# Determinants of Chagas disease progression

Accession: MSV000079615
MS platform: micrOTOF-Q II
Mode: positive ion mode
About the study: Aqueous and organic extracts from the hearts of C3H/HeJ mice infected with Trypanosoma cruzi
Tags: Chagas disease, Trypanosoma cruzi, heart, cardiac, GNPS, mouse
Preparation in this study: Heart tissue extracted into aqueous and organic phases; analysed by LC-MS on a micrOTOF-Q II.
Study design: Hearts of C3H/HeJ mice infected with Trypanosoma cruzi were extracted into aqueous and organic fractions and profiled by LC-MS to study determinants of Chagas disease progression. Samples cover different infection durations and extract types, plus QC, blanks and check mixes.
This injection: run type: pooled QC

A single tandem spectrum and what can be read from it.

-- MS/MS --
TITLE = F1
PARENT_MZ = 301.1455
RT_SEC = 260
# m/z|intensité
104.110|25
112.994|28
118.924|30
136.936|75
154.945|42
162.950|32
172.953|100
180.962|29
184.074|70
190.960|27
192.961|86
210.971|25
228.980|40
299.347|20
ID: Not annotated.
